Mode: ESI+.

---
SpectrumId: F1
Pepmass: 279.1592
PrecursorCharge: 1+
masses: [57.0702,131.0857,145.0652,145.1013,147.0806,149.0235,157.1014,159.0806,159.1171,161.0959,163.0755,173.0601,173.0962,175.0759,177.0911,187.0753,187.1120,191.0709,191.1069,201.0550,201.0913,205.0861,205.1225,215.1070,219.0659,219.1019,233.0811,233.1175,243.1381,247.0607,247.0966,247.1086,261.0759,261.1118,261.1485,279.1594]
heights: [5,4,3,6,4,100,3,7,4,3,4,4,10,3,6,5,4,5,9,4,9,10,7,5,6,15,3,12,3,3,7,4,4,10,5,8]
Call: C16H23O4+; most likely C16H22O4 as [M+H]+. No structure assigned. Likely class: Benzene and substituted derivatives. Estimated probability 0.99. It comes off at 796 s.
Annotated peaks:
  57.0702 C4H9+
  145.1013 C11H13+
  149.0235 C8H5O3+
  159.0806 C11H11O+
  173.0962 C12H13O+
  177.0911 C11H13O2+
  187.1120 C13H15O+ (loss of C3H8O3)
  191.0709 C11H11O3+ (loss of C5H12O)
  191.1069 C12H15O2+ (loss of C4H8O2)
  201.0913 C13H13O2+ (loss of C3H10O2)
  205.0861 C12H13O3+ (loss of C4H10O)
  205.1225 C13H17O2+ (loss of C3H6O2)
  215.1070 C14H15O2+ (loss of C2H8O2)
  219.1019 C13H15O3+ (loss of C3H8O)
  233.1175 C14H17O3+ (loss of C2H6O)
  261.1485 C16H21O3+ (loss of H2O)
  279.1594 C16H23O4+ precursor

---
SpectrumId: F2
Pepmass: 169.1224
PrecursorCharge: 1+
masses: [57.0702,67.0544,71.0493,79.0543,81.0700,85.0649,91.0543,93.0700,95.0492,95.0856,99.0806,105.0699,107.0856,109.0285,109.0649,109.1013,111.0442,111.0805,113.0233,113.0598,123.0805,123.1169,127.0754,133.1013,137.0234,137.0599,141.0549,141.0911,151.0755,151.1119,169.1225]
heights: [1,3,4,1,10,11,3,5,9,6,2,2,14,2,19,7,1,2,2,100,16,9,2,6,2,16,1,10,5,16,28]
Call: C10H17O2+; most likely C10H16O2 as [M+H]+. No structure assigned. Estimated probability 0.87. It comes off at 790 s.
Annotated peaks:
  71.0493 C4H7O+ (loss of C6H10O)
  81.0700 C6H9+ (loss of C4H8O2)
  85.0649 C5H9O+ (loss of C5H8O)
  93.0700 C7H9+ (loss of C3H8O2)
  95.0492 C6H7O+ (loss of C4H10O)
  95.0856 C7H11+ (loss of C3H6O2)
  107.0856 C8H11+ (loss of C2H6O2)
  109.0649 C7H9O+ (loss of C3H8O)
  109.1013 C8H13+ (loss of C2H4O2)
  113.0598 C6H9O2+ (loss of C4H8)
  123.0805 C8H11O+ (loss of C2H6O)
  123.1169 C9H15+ (loss of CH2O2)
  133.1013 C10H13+ (loss of 2 H2O)
  141.0911 C8H13O2+ (loss of C2H4)
  151.1119 C10H15O+ (loss of H2O)
  169.1225 C10H17O2+ precursor

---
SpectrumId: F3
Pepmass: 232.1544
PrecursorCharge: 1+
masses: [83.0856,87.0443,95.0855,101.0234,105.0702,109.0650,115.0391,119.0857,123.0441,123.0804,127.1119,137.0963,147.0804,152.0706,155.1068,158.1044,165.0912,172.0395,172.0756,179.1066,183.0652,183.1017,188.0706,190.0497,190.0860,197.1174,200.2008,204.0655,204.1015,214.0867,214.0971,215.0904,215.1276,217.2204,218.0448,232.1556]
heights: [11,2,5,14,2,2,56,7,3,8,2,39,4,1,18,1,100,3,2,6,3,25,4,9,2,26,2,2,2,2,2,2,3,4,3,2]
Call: C11H22NO4+; most likely C11H18O4 as [M+NH4]+. No structure assigned. Estimated probability 0.98. It comes off at 794 s.
Annotated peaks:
  83.0856 C6H11+
  95.0855 C7H11+
  101.0234 C4H5O3+
  115.0391 C5H7O3+
  119.0857 C9H11+
  123.0804 C8H11O+
  137.0963 C9H13O+ (loss of C2H9NO3)
  155.1068 C9H15O2+ (loss of C2H7NO2)
  165.0912 C10H13O2+ (loss of CH9NO2)
  179.1066 C11H15O2+ (loss of 2 H2O + NH3)
  183.1017 C10H15O3+ (loss of CH7NO)
  197.1174 C11H17O3+ (loss of H2O + NH3)
  232.1556 C11H22NO4+ precursor

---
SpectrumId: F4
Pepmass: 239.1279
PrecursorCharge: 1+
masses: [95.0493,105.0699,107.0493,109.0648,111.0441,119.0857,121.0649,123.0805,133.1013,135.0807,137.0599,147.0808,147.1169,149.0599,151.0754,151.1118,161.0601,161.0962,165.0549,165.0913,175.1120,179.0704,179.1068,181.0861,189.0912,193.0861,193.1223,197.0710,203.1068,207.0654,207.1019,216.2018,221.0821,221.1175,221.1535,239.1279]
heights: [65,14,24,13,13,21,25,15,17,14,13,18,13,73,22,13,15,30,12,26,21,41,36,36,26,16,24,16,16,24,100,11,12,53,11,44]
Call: Ion formula C13H19O4+; adduct and structure open. Estimated probability 1.00. It comes off at 789 s.
Annotated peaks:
  95.0493 C6H7O+
  105.0699 C8H9+
  107.0493 C7H7O+
  109.0648 C7H9O+
  111.0441 C6H7O2+
  119.0857 C9H11+
  121.0649 C8H9O+
  123.0805 C8H11O+
  133.1013 C10H13+
  135.0807 C9H11O+
  137.0599 C8H9O2+
  147.0808 C10H11O+ (loss of C3H8O3)
  147.1169 C11H15+ (loss of C2H4O4)
  149.0599 C9H9O2+ (loss of C4H10O2)
  151.0754 C9H11O2+ (loss of C4H8O2)
  151.1118 C10H15O+ (loss of C3H4O3)
  161.0601 C10H9O2+ (loss of C3H10O2)
  161.0962 C11H13O+ (loss of C2H6O3)
  165.0549 C9H9O3+ (loss of C4H10O)
  165.0913 C10H13O2+ (loss of C3H6O2)
  175.1120 C12H15O+ (loss of CH2O2 + H2O)
  179.0704 C10H11O3+ (loss of C3H8O)
  179.1068 C11H15O2+ (loss of C2H4O2)
  181.0861 C10H13O3+ (loss of C3H6O)
  189.0912 C12H13O2+ (loss of CH6O2)
  193.0861 C11H13O3+ (loss of C2H6O)
  193.1223 C12H17O2+ (loss of CH2O2)
  203.1068 C13H15O2+ (loss of 2 H2O)
  207.1019 C12H15O3+ (loss of CH4O)
  221.1175 C13H17O3+ (loss of H2O)
  239.1279 C13H19O4+ precursor

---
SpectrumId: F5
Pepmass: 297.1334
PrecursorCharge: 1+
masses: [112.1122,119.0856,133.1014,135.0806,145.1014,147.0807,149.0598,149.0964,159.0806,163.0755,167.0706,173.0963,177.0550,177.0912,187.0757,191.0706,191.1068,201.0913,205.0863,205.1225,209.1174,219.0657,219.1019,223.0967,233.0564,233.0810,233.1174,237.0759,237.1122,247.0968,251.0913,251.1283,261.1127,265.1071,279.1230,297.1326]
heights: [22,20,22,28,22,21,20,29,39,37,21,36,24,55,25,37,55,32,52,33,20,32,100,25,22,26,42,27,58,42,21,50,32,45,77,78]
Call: C15H21O6+; most likely C15H20O6 as [M+H]+. No structure assigned. Estimated probability 0.79. It comes off at 803 s.
Annotated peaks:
  119.0856 C9H11+
  133.1014 C10H13+
  135.0806 C9H11O+
  145.1014 C11H13+
  147.0807 C10H11O+
  149.0598 C9H9O2+
  149.0964 C10H13O+
  159.0806 C11H11O+
  163.0755 C10H11O2+
  167.0706 C9H11O3+
  173.0963 C12H13O+
  177.0550 C10H9O3+
  177.0912 C11H13O2+
  187.0757 C12H11O2+
  191.0706 C11H11O3+
  191.1068 C12H15O2+
  201.0913 C13H13O2+ (loss of C2H8O4)
  205.0863 C12H13O3+ (loss of C3H8O3)
  205.1225 C13H17O2+ (loss of C2H4O4)
  209.1174 C12H17O3+ (loss of C3H4O3)
  219.0657 C12H11O4+ (loss of C3H10O2)
  219.1019 C13H15O3+ (loss of C2H6O3)
  223.0967 C12H15O4+ (loss of C3H6O2)
  233.0810 C13H13O4+ (loss of C2H8O2)
  233.1174 C14H17O3+ (loss of CH2O2 + H2O)
  237.0759 C12H13O5+ (loss of C3H8O)
  237.1122 C13H17O4+ (loss of C2H4O2)
  247.0968 C14H15O4+ (loss of CH6O2)
  251.0913 C13H15O5+ (loss of C2H6O)
  251.1283 C14H19O4+ (loss of CH2O2)
  261.1127 C15H17O4+ (loss of 2 H2O)
  265.1071 C14H17O5+ (loss of CH4O)
  279.1230 C15H19O5+ (loss of H2O)
  297.1326 C15H21O6+ precursor

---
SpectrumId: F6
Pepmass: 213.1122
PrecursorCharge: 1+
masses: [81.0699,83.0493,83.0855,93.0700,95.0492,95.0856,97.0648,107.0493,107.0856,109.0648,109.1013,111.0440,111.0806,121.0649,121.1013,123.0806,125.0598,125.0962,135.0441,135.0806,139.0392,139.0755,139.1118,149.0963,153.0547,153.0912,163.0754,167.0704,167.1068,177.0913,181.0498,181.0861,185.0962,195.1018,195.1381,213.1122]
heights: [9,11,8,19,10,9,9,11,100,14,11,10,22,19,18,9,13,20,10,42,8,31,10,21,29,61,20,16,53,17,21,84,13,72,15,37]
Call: Ion formula C11H17O4+; adduct and structure open. Estimated probability 1.00. It comes off at 786 s.
Annotated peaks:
  81.0699 C6H9+
  83.0493 C5H7O+
  83.0855 C6H11+
  93.0700 C7H9+
  95.0492 C6H7O+
  95.0856 C7H11+
  97.0648 C6H9O+
  107.0493 C7H7O+
  107.0856 C8H11+
  109.0648 C7H9O+
  109.1013 C8H13+
  111.0440 C6H7O2+
  111.0806 C7H11O+
  121.0649 C8H9O+ (loss of C3H8O3)
  121.1013 C9H13+ (loss of C2H4O4)
  123.0806 C8H11O+ (loss of C3H6O3)
  125.0598 C7H9O2+ (loss of C4H8O2)
  125.0962 C8H13O+ (loss of C3H4O3)
  135.0441 C8H7O2+ (loss of C3H10O2)
  135.0806 C9H11O+ (loss of C2H6O3)
  139.0392 C7H7O3+ (loss of C4H10O)
  139.0755 C8H11O2+ (loss of C3H6O2)
  139.1118 C9H15O+ (loss of C2H2O3)
  149.0963 C10H13O+ (loss of CH2O2 + H2O)
  153.0547 C8H9O3+ (loss of C3H8O)
  153.0912 C9H13O2+ (loss of C2H4O2)
  163.0754 C10H11O2+ (loss of CH6O2)
  167.0704 C9H11O3+ (loss of C2H6O)
  167.1068 C10H15O2+ (loss of CH2O2)
  177.0913 C11H13O2+ (loss of 2 H2O)
  181.0861 C10H13O3+ (loss of CH4O)
  195.1018 C11H15O3+ (loss of H2O)
  213.1122 C11H17O4+ precursor

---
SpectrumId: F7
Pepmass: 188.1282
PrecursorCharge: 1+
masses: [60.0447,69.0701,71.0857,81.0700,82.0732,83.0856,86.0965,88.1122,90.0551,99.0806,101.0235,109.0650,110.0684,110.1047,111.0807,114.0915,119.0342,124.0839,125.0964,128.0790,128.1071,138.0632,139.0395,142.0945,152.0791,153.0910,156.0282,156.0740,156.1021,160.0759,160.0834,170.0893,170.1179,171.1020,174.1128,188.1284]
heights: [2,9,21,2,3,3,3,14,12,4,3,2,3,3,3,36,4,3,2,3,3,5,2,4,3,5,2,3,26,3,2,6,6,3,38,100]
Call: C9H18NO3+; most likely C9H17NO3 as [M+H]+. No structure assigned. Estimated probability 0.85. It comes off at 804 s.
Annotated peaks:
  60.0447 C2H6NO+
  69.0701 C5H9+
  71.0857 C5H11+
  81.0700 C6H9+
  83.0856 C6H11+
  86.0965 C5H12N+
  88.1122 C5H14N+
  90.0551 C3H8NO2+ (loss of C6H10O)
  99.0806 C6H11O+ (loss of C3H7NO2)
  101.0235 C4H5O3+ (loss of C5H13N)
  109.0650 C7H9O+ (loss of C2H9NO2)
  111.0807 C7H11O+ (loss of C2H7NO2)
  114.0915 C6H12NO+ (loss of C3H6O2)
  125.0964 C8H13O+ (loss of CH5NO2)
  128.1071 C7H14NO+ (loss of C2H4O2)
  153.0910 C9H13O2+ (loss of H2O + NH3)
  156.1021 C8H14NO2+ (loss of CH4O)
  170.1179 C9H16NO2+ (loss of H2O)
  171.1020 C9H15O3+ (loss of NH3)
  174.1128 C8H16NO3+ (loss of CH2)
  188.1284 C9H18NO3+ precursor

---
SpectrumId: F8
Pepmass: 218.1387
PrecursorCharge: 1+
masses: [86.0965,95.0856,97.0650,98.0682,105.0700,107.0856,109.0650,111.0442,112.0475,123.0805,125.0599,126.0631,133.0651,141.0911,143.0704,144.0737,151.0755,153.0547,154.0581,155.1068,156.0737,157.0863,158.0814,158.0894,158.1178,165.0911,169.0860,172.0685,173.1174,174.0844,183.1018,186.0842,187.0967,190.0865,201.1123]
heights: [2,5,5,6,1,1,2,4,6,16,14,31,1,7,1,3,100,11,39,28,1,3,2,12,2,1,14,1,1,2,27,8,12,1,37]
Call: C10H20NO4+; most likely C10H16O4 as [M+NH4]+. No structure assigned. Estimated probability 0.99. It comes off at 793 s.
Annotated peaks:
  95.0856 C7H11+
  97.0650 C6H9O+
  123.0805 C8H11O+ (loss of C2H9NO3)
  125.0599 C7H9O2+ (loss of C3H11NO2)
  141.0911 C8H13O2+ (loss of C2H7NO2)
  151.0755 C9H11O2+ (loss of CH9NO2)
  155.1068 C9H15O2+ (loss of CH5NO2)
  169.0860 C9H13O3+ (loss of CH7NO)
  183.1018 C10H15O3+ (loss of H2O + NH3)
  187.0967 C9H15O4+ (loss of CH5N)
  201.1123 C10H17O4+ (loss of NH3)

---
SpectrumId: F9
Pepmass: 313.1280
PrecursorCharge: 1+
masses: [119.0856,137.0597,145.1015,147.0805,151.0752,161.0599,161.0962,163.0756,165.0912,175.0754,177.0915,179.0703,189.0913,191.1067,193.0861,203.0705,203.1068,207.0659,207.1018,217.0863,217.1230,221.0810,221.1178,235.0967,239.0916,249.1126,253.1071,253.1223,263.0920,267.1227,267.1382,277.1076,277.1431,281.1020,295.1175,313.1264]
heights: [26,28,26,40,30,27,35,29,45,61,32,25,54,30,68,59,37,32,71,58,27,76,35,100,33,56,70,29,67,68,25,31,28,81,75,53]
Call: No annotation. It comes off at 794 s.

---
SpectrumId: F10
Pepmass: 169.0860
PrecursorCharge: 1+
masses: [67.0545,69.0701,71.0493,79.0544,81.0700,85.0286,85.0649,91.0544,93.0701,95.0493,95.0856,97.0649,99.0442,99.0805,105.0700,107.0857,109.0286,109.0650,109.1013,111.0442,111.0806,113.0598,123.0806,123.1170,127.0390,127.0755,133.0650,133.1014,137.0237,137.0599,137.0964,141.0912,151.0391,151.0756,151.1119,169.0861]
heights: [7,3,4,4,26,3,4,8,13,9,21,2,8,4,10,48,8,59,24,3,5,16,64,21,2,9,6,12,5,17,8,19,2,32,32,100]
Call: Ion formula C9H13O3+; adduct and structure open. Estimated probability 1.00. It comes off at 802 s.
Ranked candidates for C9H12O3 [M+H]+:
  3-methyl-2-(3-oxobutyl)-2H-furan-5-one, CC(=O)CCC1OC(=O)C=C1C: 0.09
  Epoxyoxophorone, CC1(C)CC(=O)C2OC2(C)C1=O: 0.04
  2-(3-oxobutyl)cyclopentane-1,3-dione, CC(=O)CCC1C(=O)CCC1=O: 0.03
  CC(=O)CCC1=C(C)COC1=O (in silico): 0.03
  something else: 0.81
Annotated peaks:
  67.0545 C5H7+
  69.0701 C5H9+
  71.0493 C4H7O+ (loss of C5H6O2)
  79.0544 C6H7+ (loss of C3H6O3)
  81.0700 C6H9+ (loss of C3H4O3)
  85.0286 C4H5O2+ (loss of C5H8O)
  85.0649 C5H9O+ (loss of C4H4O2)
  91.0544 C7H7+ (loss of C2H6O3)
  93.0701 C7H9+ (loss of C2H4O3)
  95.0493 C6H7O+ (loss of C3H6O2)
  95.0856 C7H11+ (loss of C2H2O3)
  99.0442 C5H7O2+ (loss of C4H6O)
  99.0805 C6H11O+ (loss of C3H2O2)
  105.0700 C8H9+ (loss of CH2O2 + H2O)
  107.0857 C8H11+ (loss of CH2O3)
  109.0286 C6H5O2+ (loss of C3H8O)
  109.0650 C7H9O+ (loss of C2H4O2)
  111.0442 C6H7O2+ (loss of C3H6O)
  111.0806 C7H11O+ (loss of C2H2O2)
  113.0598 C6H9O2+ (loss of C3H4O)
  123.0806 C8H11O+ (loss of CH2O2)
  127.0755 C7H11O2+ (loss of C2H2O)
  133.0650 C9H9O+ (loss of 2 H2O)
  137.0599 C8H9O2+ (loss of CH4O)
  141.0912 C8H13O2+ (loss of CO)
  151.0756 C9H11O2+ (loss of H2O)
  169.0861 C9H13O3+ precursor

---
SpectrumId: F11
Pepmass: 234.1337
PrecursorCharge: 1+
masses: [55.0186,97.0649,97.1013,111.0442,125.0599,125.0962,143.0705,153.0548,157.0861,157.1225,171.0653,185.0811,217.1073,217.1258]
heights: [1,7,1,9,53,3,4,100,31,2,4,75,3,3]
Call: C10H20NO5+; most likely C10H16O5 as [M+NH4]+. No structure assigned. Estimated probability 0.99. It comes off at 788 s.
Ranked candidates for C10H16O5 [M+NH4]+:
  dimethyl 3-acetylhexanedioate, COC(=O)CCC(CC(=O)OC)C(C)=O: 0.07
  dimethyl 4-oxooctanedioate, COC(=O)CCCC(=O)CCC(=O)OC: 0.04
  something else: 0.89
Annotated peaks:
  97.0649 C6H9O+
  111.0442 C6H7O2+
  125.0599 C7H9O2+
  153.0548 C8H9O3+ (loss of C2H11NO2)
  157.0861 C8H13O3+ (loss of C2H7NO2)
  171.0653 C8H11O4+ (loss of C2H9NO)
  185.0811 C9H13O4+ (loss of CH7NO)

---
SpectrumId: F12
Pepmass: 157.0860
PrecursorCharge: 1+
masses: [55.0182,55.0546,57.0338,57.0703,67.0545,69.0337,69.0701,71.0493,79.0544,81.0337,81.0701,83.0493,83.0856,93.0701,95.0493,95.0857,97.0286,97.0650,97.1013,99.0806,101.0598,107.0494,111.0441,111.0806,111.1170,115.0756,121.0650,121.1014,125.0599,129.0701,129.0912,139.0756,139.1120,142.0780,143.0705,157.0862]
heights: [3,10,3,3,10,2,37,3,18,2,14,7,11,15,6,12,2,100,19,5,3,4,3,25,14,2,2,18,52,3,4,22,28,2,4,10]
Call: Ion formula C8H13O3+; adduct and structure open. Estimated probability 1.00. It comes off at 804 s.
Annotated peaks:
  55.0546 C4H7+
  67.0545 C5H7+ (loss of C3H6O3)
  69.0701 C5H9+ (loss of C3H4O3)
  79.0544 C6H7+ (loss of C2H6O3)
  81.0701 C6H9+ (loss of C2H4O3)
  83.0493 C5H7O+ (loss of C3H6O2)
  83.0856 C6H11+ (loss of C2H2O3)
  93.0701 C7H9+ (loss of CH2O2 + H2O)
  95.0493 C6H7O+ (loss of C2H6O2)
  95.0857 C7H11+ (loss of CH2O3)
  97.0650 C6H9O+ (loss of C2H4O2)
  99.0806 C6H11O+ (loss of C2H2O2)
  107.0494 C7H7O+ (loss of CH6O2)
  111.0806 C7H11O+ (loss of CH2O2)
  125.0599 C7H9O2+ (loss of CH4O)
  139.0756 C8H11O2+ (loss of H2O)
  157.0862 C8H13O3+ precursor

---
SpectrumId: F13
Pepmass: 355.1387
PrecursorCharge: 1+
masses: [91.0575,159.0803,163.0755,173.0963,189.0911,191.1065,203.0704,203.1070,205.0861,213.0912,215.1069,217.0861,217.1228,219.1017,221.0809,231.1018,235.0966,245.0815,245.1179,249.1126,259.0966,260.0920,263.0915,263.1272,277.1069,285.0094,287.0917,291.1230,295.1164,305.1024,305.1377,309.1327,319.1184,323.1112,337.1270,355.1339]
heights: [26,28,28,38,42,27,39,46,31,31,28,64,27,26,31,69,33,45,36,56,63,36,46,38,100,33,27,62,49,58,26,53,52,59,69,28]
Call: C17H23O8+; most likely C17H22O8 as [M+H]+. No structure assigned. Estimated probability 0.97. It comes off at 797 s.
Annotated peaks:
  159.0803 C11H11O+
  163.0755 C10H11O2+
  173.0963 C12H13O+
  189.0911 C12H13O2+
  191.1065 C12H15O2+
  203.0704 C12H11O3+
  203.1070 C13H15O2+
  205.0861 C12H13O3+
  213.0912 C14H13O2+
  215.1069 C14H15O2+
  217.0861 C13H13O3+
  217.1228 C14H17O2+
  219.1017 C13H15O3+
  221.0809 C12H13O4+
  231.1018 C14H15O3+
  235.0966 C13H15O4+
  245.0815 C14H13O4+
  245.1179 C15H17O3+
  249.1126 C14H17O4+
  259.0966 C15H15O4+ (loss of C2H8O4)
  263.0915 C14H15O5+ (loss of C3H8O3)
  263.1272 C15H19O4+ (loss of C2H4O4)
  277.1069 C15H17O5+ (loss of C2H6O3)
  287.0917 C16H15O5+ (loss of CH8O3)
  291.1230 C16H19O5+ (loss of CH2O2 + H2O)
  305.1024 C16H17O6+ (loss of CH6O2)
  309.1327 C16H21O6+ (loss of CH2O2)
  319.1184 C17H19O6+ (loss of 2 H2O)

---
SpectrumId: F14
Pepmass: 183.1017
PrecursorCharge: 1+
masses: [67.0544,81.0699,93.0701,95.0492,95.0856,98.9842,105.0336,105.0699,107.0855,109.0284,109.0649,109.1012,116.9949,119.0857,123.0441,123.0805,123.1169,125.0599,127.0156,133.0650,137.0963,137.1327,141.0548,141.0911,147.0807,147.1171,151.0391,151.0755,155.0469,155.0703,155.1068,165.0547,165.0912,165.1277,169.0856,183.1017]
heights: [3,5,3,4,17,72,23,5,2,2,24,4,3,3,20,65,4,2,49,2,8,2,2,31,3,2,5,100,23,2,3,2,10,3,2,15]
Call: Ion formula C10H15O3+; adduct and structure open. Estimated probability 0.99. It comes off at 791 s.
Annotated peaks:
  81.0699 C6H9+
  95.0492 C6H7O+ (loss of C4H8O2)
  95.0856 C7H11+ (loss of C3H4O3)
  105.0336 C7H5O+ (loss of C3H10O2)
  105.0699 C8H9+ (loss of C2H6O3)
  109.0649 C7H9O+ (loss of C3H6O2)
  123.0441 C7H7O2+ (loss of C3H8O)
  123.0805 C8H11O+ (loss of C2H4O2)
  137.0963 C9H13O+ (loss of CH2O2)
  141.0911 C8H13O2+ (loss of C2H2O)
  151.0755 C9H11O2+ (loss of CH4O)
  165.0912 C10H13O2+ (loss of H2O)
  183.1017 C10H15O3+ precursor

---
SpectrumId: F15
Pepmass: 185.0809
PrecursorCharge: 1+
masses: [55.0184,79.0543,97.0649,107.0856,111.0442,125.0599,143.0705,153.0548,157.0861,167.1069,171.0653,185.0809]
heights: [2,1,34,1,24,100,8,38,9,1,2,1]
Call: Ion formula C9H13O4+; adduct and structure open. Estimated probability 1.00. It comes off at 788 s.
Annotated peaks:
  97.0649 C6H9O+ (loss of C3H4O3)
  111.0442 C6H7O2+ (loss of C3H6O2)
  125.0599 C7H9O2+ (loss of C2H4O2)
  143.0705 C7H11O3+ (loss of C2H2O)
  153.0548 C8H9O3+ (loss of CH4O)
  157.0861 C8H13O3+ (loss of CO)
  185.0809 C9H13O4+ precursor

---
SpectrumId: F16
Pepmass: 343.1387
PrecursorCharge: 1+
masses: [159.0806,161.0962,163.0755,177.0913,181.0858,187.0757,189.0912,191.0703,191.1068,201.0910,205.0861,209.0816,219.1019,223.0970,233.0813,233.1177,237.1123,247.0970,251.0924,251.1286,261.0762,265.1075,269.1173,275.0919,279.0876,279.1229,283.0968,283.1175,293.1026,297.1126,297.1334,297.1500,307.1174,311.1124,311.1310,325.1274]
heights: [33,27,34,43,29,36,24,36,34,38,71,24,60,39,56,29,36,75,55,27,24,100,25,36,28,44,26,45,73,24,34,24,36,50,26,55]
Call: C16H23O8+; most likely C16H22O8 as [M+H]+. No structure assigned. Estimated probability 0.97. It comes off at 794 s.
Annotated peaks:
  159.0806 C11H11O+
  161.0962 C11H13O+
  163.0755 C10H11O2+
  177.0913 C11H13O2+
  181.0858 C10H13O3+
  187.0757 C12H11O2+
  189.0912 C12H13O2+
  191.0703 C11H11O3+
  191.1068 C12H15O2+
  201.0910 C13H13O2+
  205.0861 C12H13O3+
  209.0816 C11H13O4+
  219.1019 C13H15O3+
  223.0970 C12H15O4+
  233.0813 C13H13O4+
  233.1177 C14H17O3+
  237.1123 C13H17O4+
  247.0970 C14H15O4+ (loss of C2H8O4)
  251.0924 C13H15O5+ (loss of C3H8O3)
  251.1286 C14H19O4+ (loss of C2H4O4)
  261.0762 C14H13O5+ (loss of C2H10O3)
  265.1075 C14H17O5+ (loss of C2H6O3)
  275.0919 C15H15O5+ (loss of CH8O3)
  279.1229 C15H19O5+ (loss of CH2O2 + H2O)
  283.1175 C14H19O6+ (loss of C2H4O2)
  293.1026 C15H17O6+ (loss of CH6O2)
  297.1334 C15H21O6+ (loss of CH2O2)
  307.1174 C16H19O6+ (loss of 2 H2O)
  311.1124 C15H19O7+ (loss of CH4O)

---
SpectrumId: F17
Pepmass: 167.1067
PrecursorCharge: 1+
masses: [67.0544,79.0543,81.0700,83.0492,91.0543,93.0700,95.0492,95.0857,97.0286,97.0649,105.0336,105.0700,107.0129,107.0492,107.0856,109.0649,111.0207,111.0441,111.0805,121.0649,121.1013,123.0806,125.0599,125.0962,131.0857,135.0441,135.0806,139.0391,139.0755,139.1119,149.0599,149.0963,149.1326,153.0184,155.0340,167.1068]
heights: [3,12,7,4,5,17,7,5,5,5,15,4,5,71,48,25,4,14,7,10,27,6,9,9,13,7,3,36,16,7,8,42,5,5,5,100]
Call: Ion formula C10H15O2+; adduct and structure open. Estimated probability 1.00. It comes off at 787 s.
Annotated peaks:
  79.0543 C6H7+ (loss of C4H8O2)
  81.0700 C6H9+ (loss of C4H6O2)
  83.0492 C5H7O+ (loss of C5H8O)
  91.0543 C7H7+ (loss of C3H8O2)
  93.0700 C7H9+ (loss of C3H6O2)
  95.0492 C6H7O+ (loss of C4H8O)
  95.0857 C7H11+ (loss of C3H4O2)
  97.0286 C5H5O2+ (loss of C5H10)
  97.0649 C6H9O+ (loss of C4H6O)
  105.0336 C7H5O+ (loss of C3H10O)
  105.0700 C8H9+ (loss of C2H6O2)
  107.0492 C7H7O+ (loss of C3H8O)
  107.0856 C8H11+ (loss of C2H4O2)
  109.0649 C7H9O+ (loss of C3H6O)
  111.0441 C6H7O2+ (loss of C4H8)
  111.0805 C7H11O+ (loss of C3H4O)
  121.0649 C8H9O+ (loss of C2H6O)
  121.1013 C9H13+ (loss of CH2O2)
  123.0806 C8H11O+ (loss of C2H4O)
  125.0599 C7H9O2+ (loss of C3H6)
  125.0962 C8H13O+ (loss of C2H2O)
  131.0857 C10H11+ (loss of 2 H2O)
  135.0806 C9H11O+ (loss of CH4O)
  139.0755 C8H11O2+ (loss of C2H4)
  139.1119 C9H15O+ (loss of CO)
  149.0963 C10H13O+ (loss of H2O)
  167.1068 C10H15O2+ precursor

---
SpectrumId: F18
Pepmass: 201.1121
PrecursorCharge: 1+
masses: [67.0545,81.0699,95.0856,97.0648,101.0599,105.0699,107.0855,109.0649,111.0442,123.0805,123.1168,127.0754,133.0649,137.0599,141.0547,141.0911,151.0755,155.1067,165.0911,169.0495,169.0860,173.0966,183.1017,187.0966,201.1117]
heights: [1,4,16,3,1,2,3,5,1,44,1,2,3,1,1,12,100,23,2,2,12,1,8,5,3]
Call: Ion formula C10H17O4+; adduct and structure open. Estimated probability 1.00. It comes off at 793 s.
Annotated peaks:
  95.0856 C7H11+
  109.0649 C7H9O+ (loss of C3H8O3)
  123.0805 C8H11O+ (loss of C2H6O3)
  141.0911 C8H13O2+ (loss of C2H4O2)
  151.0755 C9H11O2+ (loss of CH6O2)
  155.1067 C9H15O2+ (loss of CH2O2)
  169.0860 C9H13O3+ (loss of CH4O)
  183.1017 C10H15O3+ (loss of H2O)
  187.0966 C9H15O4+ (loss of CH2)
  201.1117 C10H17O4+ precursor

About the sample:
Source given for the study: environmental samples
Method: laboratory 24
Material: algae extract 45% in marine DOM
Extract: PPL solid-phase extraction
Dataset: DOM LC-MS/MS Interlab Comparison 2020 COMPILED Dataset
